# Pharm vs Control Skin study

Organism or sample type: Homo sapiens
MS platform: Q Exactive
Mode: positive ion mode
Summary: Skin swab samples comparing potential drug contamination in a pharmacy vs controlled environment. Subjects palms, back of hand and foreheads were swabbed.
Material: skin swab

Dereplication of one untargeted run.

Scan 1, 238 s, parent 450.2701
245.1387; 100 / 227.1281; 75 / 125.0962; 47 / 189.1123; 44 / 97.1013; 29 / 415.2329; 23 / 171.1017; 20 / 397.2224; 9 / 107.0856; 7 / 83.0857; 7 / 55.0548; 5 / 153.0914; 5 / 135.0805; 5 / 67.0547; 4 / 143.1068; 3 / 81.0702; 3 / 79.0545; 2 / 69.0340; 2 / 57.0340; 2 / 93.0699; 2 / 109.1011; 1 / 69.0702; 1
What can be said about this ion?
Ion formula probably C21H40NO9+.

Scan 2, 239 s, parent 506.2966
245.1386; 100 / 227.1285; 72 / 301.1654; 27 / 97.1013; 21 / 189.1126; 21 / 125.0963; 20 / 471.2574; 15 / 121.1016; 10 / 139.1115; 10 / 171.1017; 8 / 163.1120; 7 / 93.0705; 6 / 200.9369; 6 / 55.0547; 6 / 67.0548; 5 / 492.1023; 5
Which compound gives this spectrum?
Ion formula C24H44NO10+; adduct and structure open. (p = 0.97)

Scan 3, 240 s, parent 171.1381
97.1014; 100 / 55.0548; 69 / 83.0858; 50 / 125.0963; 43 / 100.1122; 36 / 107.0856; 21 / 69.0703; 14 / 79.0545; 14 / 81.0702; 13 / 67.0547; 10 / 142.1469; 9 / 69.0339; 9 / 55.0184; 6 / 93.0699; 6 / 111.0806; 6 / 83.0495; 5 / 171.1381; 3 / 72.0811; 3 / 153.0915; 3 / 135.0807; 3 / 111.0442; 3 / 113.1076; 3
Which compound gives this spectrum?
Ion formula C10H19O2+; adduct and structure open. May be an in-source fragment. (p = 1.00)

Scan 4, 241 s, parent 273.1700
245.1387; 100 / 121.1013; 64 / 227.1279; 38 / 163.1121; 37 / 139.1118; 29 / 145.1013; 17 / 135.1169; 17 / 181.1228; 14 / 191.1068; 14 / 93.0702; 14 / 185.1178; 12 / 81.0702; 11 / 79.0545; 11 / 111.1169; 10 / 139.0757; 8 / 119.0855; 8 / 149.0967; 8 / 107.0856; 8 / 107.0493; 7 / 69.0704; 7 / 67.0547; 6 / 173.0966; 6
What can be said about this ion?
Ion C14H25O5+, likely [M+H]+ of C14H24O5; structure open. (p = 0.98)

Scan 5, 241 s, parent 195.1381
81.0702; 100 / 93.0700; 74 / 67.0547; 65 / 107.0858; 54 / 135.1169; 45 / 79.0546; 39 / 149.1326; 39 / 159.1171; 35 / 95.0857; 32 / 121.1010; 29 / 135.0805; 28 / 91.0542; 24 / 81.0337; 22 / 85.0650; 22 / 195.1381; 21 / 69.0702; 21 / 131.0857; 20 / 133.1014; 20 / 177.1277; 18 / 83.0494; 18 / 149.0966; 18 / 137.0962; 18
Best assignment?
Ion formula C12H19O2+; adduct and structure open. (p = 1.00)

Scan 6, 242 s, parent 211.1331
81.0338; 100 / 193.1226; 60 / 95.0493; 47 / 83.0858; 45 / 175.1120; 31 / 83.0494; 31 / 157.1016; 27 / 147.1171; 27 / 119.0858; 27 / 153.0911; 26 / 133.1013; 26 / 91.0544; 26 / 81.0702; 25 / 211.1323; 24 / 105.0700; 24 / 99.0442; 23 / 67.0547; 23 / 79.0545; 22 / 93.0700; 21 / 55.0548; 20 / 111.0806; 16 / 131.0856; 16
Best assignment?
Ion formula C12H19O3+; adduct and structure open. (p = 1.00)

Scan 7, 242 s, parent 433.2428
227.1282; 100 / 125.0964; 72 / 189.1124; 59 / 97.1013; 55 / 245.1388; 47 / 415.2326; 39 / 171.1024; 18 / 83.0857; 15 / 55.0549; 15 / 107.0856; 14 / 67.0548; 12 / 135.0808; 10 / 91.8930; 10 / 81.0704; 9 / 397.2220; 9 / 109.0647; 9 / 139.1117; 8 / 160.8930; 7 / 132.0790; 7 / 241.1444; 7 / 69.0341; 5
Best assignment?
Ion formula probably C21H37O9+.

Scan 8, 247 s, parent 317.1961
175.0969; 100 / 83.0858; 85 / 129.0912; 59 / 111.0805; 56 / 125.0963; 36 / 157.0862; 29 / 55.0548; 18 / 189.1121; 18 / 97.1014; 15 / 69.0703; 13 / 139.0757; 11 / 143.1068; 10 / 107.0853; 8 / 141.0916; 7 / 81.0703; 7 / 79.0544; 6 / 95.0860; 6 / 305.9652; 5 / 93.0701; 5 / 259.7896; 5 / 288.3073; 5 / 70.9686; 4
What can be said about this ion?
Ion C16H29O6+, likely [M+H]+ of C16H28O6; structure open. (p = 0.97).
Candidates for C16H28O6 [M+H]+, with the chance of each: O=C(O)CCCCCCCOC(=O)CCCCCCC(=O)O (in silico) 0.14; CCC(CCCC(=O)O)COC(=O)CCCCCCC(=O)O (in silico) 0.04; none of these 0.82

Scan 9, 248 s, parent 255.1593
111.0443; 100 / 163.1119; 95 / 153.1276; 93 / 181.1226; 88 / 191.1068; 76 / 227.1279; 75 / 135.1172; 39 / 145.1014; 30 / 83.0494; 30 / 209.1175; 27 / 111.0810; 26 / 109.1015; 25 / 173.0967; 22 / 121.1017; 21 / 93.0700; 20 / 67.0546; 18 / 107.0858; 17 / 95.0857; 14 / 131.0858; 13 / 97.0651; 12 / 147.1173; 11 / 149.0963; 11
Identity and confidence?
Ion C14H23O4+, likely [M+H]+ of C14H22O4; structure open. (p = 0.97).
Candidates for C14H22O4 [M+H]+, with the chance of each: ethyl 7-(3-hydroxy-5-oxocyclopenten-1-yl)heptanoate, CCOC(=O)CCCCCCC1=CC(O)CC1=O 0.10; ethyl 7-(2,5-dioxocyclopentyl)heptanoate, CCOC(=O)CCCCCCC1C(=O)CCC1=O 0.10; none of these 0.80

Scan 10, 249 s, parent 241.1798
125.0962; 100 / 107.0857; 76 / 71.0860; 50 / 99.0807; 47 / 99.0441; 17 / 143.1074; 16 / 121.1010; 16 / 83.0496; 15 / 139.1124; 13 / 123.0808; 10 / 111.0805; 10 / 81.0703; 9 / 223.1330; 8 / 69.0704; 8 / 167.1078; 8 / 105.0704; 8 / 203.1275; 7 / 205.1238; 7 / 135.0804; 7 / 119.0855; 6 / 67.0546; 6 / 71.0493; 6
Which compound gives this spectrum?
Ion formula C14H25O3+; adduct and structure open. (p = 0.93)

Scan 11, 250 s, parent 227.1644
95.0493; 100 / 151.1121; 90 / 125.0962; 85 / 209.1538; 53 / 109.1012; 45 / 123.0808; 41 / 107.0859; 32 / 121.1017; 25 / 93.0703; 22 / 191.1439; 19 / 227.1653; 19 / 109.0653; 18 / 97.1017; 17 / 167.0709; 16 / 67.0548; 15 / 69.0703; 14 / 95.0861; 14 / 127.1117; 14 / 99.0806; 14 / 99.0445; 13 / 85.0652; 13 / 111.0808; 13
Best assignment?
Ion formula C13H23O3+; adduct and structure open. (p = 1.00)

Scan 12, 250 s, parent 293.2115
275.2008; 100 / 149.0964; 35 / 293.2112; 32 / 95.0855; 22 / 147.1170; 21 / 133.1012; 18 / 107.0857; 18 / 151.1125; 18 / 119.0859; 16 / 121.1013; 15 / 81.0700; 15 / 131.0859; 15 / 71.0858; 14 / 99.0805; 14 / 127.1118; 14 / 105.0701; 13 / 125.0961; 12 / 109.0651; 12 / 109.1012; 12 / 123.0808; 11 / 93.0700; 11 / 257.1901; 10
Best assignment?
Ion formula C18H29O3+; adduct and structure open. Likely class: Fatty Acyls. (p = 1.00)

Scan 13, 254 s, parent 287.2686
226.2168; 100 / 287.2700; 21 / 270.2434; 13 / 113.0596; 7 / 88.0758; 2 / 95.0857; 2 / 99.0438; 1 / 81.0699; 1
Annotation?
Ion C16H35N2O2+, likely [M+H]+ of C16H34N2O2; structure open. (p = 0.98)

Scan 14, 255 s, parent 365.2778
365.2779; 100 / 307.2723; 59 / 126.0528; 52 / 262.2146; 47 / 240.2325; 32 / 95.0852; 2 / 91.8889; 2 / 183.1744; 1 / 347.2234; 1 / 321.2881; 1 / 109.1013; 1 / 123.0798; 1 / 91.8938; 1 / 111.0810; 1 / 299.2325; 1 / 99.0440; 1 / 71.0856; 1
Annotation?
[M+Na]+ of C19H38N2O3: Lauramidopropyl betaine, CCCCCCCCCCCC(=O)NCCC[N+](C)(C)CC(=O)[O-], or an isomer much like it. (p = 0.94).
Candidates for C19H38N2O3 [M+Na]+, with the chance of each: Lauramidopropyl betaine, CCCCCCCCCCCC(=O)NCCC[N+](C)(C)CC(=O)[O-] 0.94; none of these 0.06

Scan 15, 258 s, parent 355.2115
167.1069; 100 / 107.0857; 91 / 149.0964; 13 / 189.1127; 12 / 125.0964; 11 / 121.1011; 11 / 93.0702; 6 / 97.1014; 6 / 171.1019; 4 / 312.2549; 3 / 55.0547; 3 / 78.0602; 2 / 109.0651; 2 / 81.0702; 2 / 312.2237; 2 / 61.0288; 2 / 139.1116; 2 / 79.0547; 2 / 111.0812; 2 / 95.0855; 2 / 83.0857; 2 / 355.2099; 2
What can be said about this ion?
Ion C19H31O6+, likely [M+H]+ of C19H30O6; structure open. (p = 0.90)

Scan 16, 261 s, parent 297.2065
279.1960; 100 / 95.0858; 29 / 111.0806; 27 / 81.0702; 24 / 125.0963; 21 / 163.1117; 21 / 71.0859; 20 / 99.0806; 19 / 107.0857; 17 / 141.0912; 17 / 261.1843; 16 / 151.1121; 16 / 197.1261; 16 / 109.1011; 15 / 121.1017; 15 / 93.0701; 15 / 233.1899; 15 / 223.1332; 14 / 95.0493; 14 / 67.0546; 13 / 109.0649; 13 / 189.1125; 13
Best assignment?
Ion C17H29O4+, likely [M+H]+ of C17H28O4; structure open. (p = 0.77)

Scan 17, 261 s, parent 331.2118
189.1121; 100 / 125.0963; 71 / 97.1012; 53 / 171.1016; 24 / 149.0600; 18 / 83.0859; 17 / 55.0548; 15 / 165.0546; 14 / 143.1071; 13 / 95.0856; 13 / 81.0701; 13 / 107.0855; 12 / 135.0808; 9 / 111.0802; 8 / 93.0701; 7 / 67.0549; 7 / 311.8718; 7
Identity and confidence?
Ion C17H31O6+, likely [M+H]+ of C17H30O6; structure open. (p = 0.97).
Candidates for C17H30O6 [M+H]+, with the chance of each: O=C(O)CCCCCCCOC(=O)CCCCCCCC(=O)O (in silico) 0.10; none of these 0.90

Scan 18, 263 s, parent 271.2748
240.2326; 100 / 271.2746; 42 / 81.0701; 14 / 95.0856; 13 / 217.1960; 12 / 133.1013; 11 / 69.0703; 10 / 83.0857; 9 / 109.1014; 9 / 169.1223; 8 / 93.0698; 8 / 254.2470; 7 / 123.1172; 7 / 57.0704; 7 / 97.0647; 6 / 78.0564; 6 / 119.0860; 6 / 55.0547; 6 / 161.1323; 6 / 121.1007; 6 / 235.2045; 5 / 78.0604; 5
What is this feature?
Ion C16H35N2O+, likely [M+H]+ of C16H34N2O; structure open. (p = 0.96)

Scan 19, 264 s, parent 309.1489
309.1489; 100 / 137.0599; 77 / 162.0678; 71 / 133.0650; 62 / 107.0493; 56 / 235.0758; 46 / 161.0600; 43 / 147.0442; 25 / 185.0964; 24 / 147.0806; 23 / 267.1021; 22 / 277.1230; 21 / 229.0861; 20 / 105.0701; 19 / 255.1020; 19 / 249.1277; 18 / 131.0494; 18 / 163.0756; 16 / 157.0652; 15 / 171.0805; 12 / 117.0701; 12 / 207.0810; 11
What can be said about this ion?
Ion formula C20H21O3+; adduct and structure open. (p = 0.98)

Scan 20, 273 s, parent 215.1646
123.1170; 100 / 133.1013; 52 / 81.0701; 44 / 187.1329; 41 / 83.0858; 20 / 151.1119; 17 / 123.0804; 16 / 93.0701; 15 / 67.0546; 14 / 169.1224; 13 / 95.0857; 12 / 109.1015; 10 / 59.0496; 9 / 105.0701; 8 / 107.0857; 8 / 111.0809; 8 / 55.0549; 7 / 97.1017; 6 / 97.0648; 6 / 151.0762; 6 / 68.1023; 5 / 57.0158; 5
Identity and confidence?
Ion C12H23O3+, likely [M+H]+ of C12H22O3; structure open. Likely class: Fatty Acyls. (p = 0.99).
Candidates for C12H22O3 [M+H]+, with the chance of each: ethyl 9-oxodecanoate, CCOC(=O)CCCCCCCC(C)=O 0.43; none of these 0.57
